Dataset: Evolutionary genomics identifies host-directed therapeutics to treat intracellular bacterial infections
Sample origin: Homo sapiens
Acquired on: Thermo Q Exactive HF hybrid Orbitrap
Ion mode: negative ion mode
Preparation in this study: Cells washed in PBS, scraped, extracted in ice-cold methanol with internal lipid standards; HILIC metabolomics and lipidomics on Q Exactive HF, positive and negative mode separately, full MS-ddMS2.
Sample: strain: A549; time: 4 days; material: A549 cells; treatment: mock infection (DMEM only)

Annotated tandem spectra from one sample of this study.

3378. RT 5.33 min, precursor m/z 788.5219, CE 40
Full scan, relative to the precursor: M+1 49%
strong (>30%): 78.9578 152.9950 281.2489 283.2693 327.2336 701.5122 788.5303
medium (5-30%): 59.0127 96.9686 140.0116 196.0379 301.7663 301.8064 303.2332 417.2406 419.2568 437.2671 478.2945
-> phosphatidylethanolamine; PE 18:1_22:6; C45H76NO8P; [M-H]-.
Peaks:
  96.9686 H2O4P-
  140.0116 C2H7NO4P-
  152.9950 C3H6O5P-
  196.0379 C5H11NO5P-
  281.2489 C18H33O2-
  303.2332 C20H31O2-
  327.2336 C22H31O2-
  417.2406 C21H38O6P-
  419.2568 C21H40O6P-
  437.2671 C21H42O7P-
  788.5303 C45H75NO8P- precursor

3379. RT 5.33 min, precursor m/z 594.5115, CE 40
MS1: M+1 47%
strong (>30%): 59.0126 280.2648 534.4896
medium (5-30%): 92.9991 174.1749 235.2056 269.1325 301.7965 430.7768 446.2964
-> Ion formula C36H68NO5-; adduct and structure open.
Peaks:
  235.2056 C16H27O-
  280.2648 C18H34NO-
  534.4896 C34H64NO3- (C2H4O2 lost)

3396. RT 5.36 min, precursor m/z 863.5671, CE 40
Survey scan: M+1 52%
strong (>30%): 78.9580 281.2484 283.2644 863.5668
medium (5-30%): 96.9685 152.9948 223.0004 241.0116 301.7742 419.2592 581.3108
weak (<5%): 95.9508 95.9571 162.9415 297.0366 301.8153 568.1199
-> Level 3: PI 18:0_18:1 | C45H85O13P | [M-H]-.
Peaks:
  152.9948 C3H6O5P-
  223.0004 C6H8O7P-
  241.0116 C6H10O8P-
  281.2484 C18H33O2-
  283.2644 C18H35O2-
  419.2592 C28H35O3-
  581.3108 C27H50O11P-
  863.5668 C45H84O13P- precursor

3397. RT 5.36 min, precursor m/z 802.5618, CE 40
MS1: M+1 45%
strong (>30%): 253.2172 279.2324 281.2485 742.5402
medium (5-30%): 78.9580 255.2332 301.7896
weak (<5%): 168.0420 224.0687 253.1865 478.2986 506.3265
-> phosphatidylcholine; PC 16:1_18:1; C42H80NO8P; [M+HCOO]-.
Peaks:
  253.2172 C16H29O2-
  255.2332 C16H31O2-
  279.2324 C18H31O2-
  281.2485 C18H33O2-
  742.5402 C41H77NO8P- (C2H4O2 lost)

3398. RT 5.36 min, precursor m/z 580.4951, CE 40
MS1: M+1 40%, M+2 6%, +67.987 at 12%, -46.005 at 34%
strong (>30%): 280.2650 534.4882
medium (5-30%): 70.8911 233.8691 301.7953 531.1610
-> Ion formula C35H66NO5-; adduct and structure open.
Peaks:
  280.2650 C18H34NO-
  534.4882 C34H64NO3- (CH2O2 lost)

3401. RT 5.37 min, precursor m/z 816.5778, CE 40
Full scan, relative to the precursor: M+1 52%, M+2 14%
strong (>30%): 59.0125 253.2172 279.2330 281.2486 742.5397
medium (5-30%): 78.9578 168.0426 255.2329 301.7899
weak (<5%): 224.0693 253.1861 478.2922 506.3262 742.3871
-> Head-group and chain ions give phosphatidylcholine: PC 16:1_18:1, C42H80NO8P, [M+CH3COO]-.
Peaks:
  168.0426 C4H11NO4P-
  253.2172 C16H29O2-
  255.2329 C16H31O2-
  279.2330 C18H31O2-
  281.2486 C18H33O2-
  742.5397 C41H77NO8P- (C3H6O2 lost)

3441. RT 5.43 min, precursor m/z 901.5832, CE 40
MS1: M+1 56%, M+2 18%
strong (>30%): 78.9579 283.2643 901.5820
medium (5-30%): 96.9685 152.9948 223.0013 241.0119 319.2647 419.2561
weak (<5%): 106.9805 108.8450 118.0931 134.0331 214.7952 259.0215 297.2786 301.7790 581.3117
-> Level 3: PI 18:0_21:3 | C48H87O13P | [M-H]-.
Peaks:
  152.9948 C3H6O5P-
  223.0013 C6H8O7P-
  241.0119 C6H10O8P-
  259.0215 C6H12O9P-
  283.2643 C18H35O2-
  319.2647 C21H35O2-
  419.2561 C21H40O6P-
  901.5820 C48H86O13P- precursor

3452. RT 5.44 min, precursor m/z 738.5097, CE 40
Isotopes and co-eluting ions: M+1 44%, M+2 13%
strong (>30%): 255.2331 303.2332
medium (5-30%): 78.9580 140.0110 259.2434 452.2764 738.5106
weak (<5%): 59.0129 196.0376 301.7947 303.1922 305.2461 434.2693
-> Lipid: PE 16:0_20:4 (C41H74NO8P, [M-H]-).
Peaks:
  140.0110 C2H7NO4P-
  255.2331 C16H31O2-
  259.2434 C19H31-
  303.2332 C20H31O2-
  738.5106 C41H73NO8P- precursor

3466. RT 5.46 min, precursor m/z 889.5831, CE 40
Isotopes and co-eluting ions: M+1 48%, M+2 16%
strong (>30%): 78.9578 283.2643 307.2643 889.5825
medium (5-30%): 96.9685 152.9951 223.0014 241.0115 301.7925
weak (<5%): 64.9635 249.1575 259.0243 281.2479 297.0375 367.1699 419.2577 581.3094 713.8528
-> [M-H]- of PI 18:0_20:2, C47H87O13P (rule-based lipid annotation).
Peaks:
  152.9951 C3H6O5P-
  223.0014 C6H8O7P-
  241.0115 C6H10O8P-
  283.2643 C18H35O2-
  307.2643 C20H35O2-
  419.2577 C28H35O3-
  581.3094 C27H50O11P-
  889.5825 C47H86O13P- precursor

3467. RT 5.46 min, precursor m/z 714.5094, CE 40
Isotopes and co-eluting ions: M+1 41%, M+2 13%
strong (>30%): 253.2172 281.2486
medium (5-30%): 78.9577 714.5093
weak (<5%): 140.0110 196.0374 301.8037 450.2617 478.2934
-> Lipid: PE 16:1_18:1 (C39H74NO8P, [M-H]-).
Peaks:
  140.0110 C2H7NO4P-
  253.2172 C16H29O2-
  281.2486 C18H33O2-
  714.5093 C39H73NO8P- precursor

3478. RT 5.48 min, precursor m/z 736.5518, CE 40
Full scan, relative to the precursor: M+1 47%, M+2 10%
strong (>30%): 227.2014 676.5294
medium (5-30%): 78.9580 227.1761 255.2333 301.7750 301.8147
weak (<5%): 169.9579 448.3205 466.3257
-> Ion formula C39H79NO9P-; adduct and structure open. Likely class: Glycerophospholipids.
Peaks:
  78.9580 O3P-
  227.2014 C14H27O2-
  255.2333 C16H31O2-
  676.5294 C37H75NO7P- (C2H4O2 lost)

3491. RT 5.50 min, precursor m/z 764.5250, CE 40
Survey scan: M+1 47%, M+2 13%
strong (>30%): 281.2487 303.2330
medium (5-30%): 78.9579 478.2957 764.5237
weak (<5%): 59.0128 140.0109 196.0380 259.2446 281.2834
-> Fragments are those of a phosphatidylethanolamine. Mass fits PE 18:1_20:4, C43H76NO8P, as [M-H]-.
Peaks:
  140.0109 C2H7NO4P-
  281.2487 C18H33O2-
  303.2330 C20H31O2-
  764.5237 C43H75NO8P- precursor

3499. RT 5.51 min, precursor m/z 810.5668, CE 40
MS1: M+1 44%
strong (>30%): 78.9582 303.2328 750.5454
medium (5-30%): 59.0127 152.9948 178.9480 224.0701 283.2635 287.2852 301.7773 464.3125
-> Ion formula C45H81NO9P-; adduct and structure open. Likely class: Glycerophospholipids.
Peaks:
  78.9582 O3P-
  152.9948 C3H6O5P-
  283.2635 C18H35O2-
  303.2328 C20H31O2-
  750.5454 C43H77NO7P- (C2H4O2 lost)

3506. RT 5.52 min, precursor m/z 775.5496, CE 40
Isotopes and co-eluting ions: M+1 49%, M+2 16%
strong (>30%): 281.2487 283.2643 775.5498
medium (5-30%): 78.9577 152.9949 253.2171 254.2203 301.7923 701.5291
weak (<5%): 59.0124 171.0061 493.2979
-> Fragments are those of a phosphatidylglycerol (or its isomer BMP). Mass fits PG 18:0_18:1, C42H81O10P, as [M-H]-.
Peaks:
  152.9949 C3H6O5P-
  253.2171 C16H29O2-
  281.2487 C18H33O2-
  283.2643 C18H35O2-
  775.5498 C42H80O10P- precursor

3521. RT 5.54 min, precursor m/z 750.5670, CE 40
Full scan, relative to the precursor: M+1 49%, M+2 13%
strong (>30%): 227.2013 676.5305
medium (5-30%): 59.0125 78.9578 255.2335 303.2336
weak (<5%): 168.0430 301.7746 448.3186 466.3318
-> Likely formula C38H78NO7P ([M+CH3COO]-, ion C40H81NO9P-). Likely class: Glycerophospholipids.
Peaks:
  227.2013 C14H27O2-
  255.2335 C16H31O2-
  303.2336 C20H31O2-

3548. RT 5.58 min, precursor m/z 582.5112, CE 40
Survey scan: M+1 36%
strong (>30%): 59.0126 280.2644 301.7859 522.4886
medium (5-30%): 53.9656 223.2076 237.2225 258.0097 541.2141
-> Ion formula C35H68NO5-; adduct and structure open. Likely class: Sphingolipids.
Peaks:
  237.2225 C16H29O-
  280.2644 C18H34NO-
  522.4886 C33H64NO3- (C2H4O2 lost)

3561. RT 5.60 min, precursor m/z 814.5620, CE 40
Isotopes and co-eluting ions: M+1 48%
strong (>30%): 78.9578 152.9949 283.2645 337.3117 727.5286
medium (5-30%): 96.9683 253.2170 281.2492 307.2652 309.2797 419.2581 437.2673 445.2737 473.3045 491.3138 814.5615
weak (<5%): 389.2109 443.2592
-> [M-H]- of PS 38:2, C44H82NO10P (rule-based lipid annotation).
Peaks:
  152.9949 C3H6O5P-
  253.2170 C16H29O2-
  281.2492 C18H33O2-
  283.2645 C18H35O2-
  309.2797 C20H37O2-
  337.3117 C22H41O2-
  419.2581 C28H35O3-
  437.2673 C21H42O7P-
  445.2737 C30H37O3-
  473.3045 C25H46O6P-
  491.3138 C25H48O7P-
  727.5286 C41H76O8P- (C3H5NO2 lost)
  814.5615 C44H81NO10P- precursor

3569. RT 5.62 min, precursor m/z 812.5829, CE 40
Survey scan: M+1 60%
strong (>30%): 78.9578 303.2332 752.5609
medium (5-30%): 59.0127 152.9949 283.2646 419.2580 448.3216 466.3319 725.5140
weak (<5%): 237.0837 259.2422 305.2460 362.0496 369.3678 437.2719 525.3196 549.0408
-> Likely formula C44H82NO7P ([M+HCOO]-, ion C45H83NO9P-). Likely class: Glycerophospholipids.
Peaks:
  152.9949 C3H6O5P-
  283.2646 C18H35O2-
  303.2332 C20H31O2-
  419.2580 C28H35O3-
  752.5609 C43H79NO7P- (C2H4O2 lost)

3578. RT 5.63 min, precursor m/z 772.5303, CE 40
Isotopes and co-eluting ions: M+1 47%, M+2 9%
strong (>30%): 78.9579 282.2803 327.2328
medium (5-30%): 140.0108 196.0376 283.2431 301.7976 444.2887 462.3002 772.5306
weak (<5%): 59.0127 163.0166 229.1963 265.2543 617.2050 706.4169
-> Likely formula C45H76NO7P ([M-H]-, ion C45H75NO7P-). Likely class: Glycerophospholipids.
Peaks:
  140.0108 C2H7NO4P-
  196.0376 C5H11NO5P-
  265.2543 C18H33O-
  282.2803 C18H36NO-
  283.2431 C21H31-
  327.2328 C22H31O2-
  444.2887 C23H43NO5P-
  462.3002 C30H40NO3-
  772.5306 C45H75NO7P- precursor

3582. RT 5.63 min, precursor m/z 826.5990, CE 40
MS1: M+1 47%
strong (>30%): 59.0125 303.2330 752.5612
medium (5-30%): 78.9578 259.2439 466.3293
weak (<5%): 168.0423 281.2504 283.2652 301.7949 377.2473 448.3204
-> Likely formula C44H82NO7P ([M+CH3COO]-, ion C46H85NO9P-). Likely class: Glycerophospholipids.
Peaks:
  303.2330 C20H31O2-
  466.3293 C23H49NO6P-
  752.5612 C43H79NO7P- (C3H6O2 lost)

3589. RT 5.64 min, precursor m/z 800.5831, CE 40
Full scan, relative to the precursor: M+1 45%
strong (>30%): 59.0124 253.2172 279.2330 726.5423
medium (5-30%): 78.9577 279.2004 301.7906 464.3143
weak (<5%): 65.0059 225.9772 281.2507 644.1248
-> Likely formula C42H80NO7P ([M+CH3COO]-, ion C44H83NO9P-). Likely class: Glycerophospholipids.
Peaks:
  253.2172 C16H29O2-
  279.2330 C18H31O2-
  464.3143 C23H47NO6P-
  726.5423 C41H77NO7P- (C3H6O2 lost)

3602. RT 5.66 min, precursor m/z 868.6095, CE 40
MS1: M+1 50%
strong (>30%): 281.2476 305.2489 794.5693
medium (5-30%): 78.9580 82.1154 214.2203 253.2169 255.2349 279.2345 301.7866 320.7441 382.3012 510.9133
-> phosphatidylcholine; PC 18:1_20:3; C46H84NO8P; [M+CH3COO]-.
Peaks:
  78.9580 O3P-
  253.2169 C16H29O2-
  281.2476 C18H33O2-
  305.2489 C20H33O2-
  794.5693 C45H81NO8P- (C3H6O2 lost)

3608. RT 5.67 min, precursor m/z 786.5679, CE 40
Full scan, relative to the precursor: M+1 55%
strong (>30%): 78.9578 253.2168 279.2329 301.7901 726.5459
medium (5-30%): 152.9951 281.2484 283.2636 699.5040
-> Likely formula C42H80NO7P ([M+HCOO]-, ion C43H81NO9P-). Likely class: Glycerophospholipids.
Peaks:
  152.9951 C3H6O5P-
  253.2168 C16H29O2-
  279.2329 C18H31O2-
  281.2484 C18H33O2-
  283.2636 C18H35O2-

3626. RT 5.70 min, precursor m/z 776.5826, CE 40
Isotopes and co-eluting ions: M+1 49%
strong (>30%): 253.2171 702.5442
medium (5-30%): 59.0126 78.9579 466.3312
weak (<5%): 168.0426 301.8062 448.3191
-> Likely formula C40H80NO7P ([M+CH3COO]-, ion C42H83NO9P-). Likely class: Glycerophospholipids.
Peaks:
  253.2171 C16H29O2-
  466.3312 C23H49NO6P-
  702.5442 C39H77NO7P- (C3H6O2 lost)

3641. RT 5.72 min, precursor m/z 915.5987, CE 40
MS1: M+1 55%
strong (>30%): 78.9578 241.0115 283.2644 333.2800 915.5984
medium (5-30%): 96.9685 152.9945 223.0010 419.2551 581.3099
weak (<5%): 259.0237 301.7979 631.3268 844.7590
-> Lipid: PI 18:0_22:3 (C49H89O13P, [M-H]-).
Peaks:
  223.0010 C6H8O7P-
  241.0115 C6H10O8P-
  283.2644 C18H35O2-
  333.2800 C22H37O2-
  581.3099 C27H50O11P-
  915.5984 C49H88O13P- precursor

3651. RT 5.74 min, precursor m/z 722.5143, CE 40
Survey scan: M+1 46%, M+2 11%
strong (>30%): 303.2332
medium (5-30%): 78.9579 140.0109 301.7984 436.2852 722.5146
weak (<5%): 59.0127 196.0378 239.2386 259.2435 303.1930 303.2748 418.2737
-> Ion formula C41H73NO7P-; adduct and structure open. Likely class: Glycerophospholipids.
Peaks:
  140.0109 C2H7NO4P-
  303.2332 C20H31O2-
  722.5146 C41H73NO7P- precursor

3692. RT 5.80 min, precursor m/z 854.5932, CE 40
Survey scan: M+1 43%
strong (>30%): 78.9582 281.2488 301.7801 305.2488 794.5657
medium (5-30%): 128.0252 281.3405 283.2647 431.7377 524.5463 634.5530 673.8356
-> Level 3: PC 18:1_20:3 | C46H84NO8P | [M+HCOO]-.
Peaks:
  78.9582 O3P-
  281.2488 C18H33O2-
  283.2647 C18H35O2-
  305.2488 C20H33O2-
  634.5530 C36H77NO5P-

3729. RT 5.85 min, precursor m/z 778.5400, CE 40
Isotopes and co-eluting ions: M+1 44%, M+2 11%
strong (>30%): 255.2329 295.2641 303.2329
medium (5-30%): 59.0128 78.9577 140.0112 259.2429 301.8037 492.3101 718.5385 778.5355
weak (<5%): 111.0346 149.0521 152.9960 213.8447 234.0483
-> Head-group and chain ions give phosphatidylethanolamine: PE 19:1_20:4, C44H78NO8P, [M-H]-.
Peaks:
  59.0128 C2H3O2-
  140.0112 C2H7NO4P-
  255.2329 C16H31O2-
  259.2429 C19H31-
  295.2641 C19H35O2-
  303.2329 C20H31O2-
  492.3101 C24H47NO7P-
  778.5355 C44H77NO8P- precursor

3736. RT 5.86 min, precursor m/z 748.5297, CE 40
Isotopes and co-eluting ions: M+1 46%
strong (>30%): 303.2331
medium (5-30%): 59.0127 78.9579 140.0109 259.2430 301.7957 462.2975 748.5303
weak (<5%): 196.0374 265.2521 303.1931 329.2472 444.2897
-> Likely formula C43H76NO7P ([M-H]-, ion C43H75NO7P-). Likely class: Glycerophospholipids.
Peaks:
  140.0109 C2H7NO4P-
  259.2430 C19H31-
  303.2331 C20H31O2-
  462.2975 C23H45NO6P-
  748.5303 C43H75NO7P- precursor
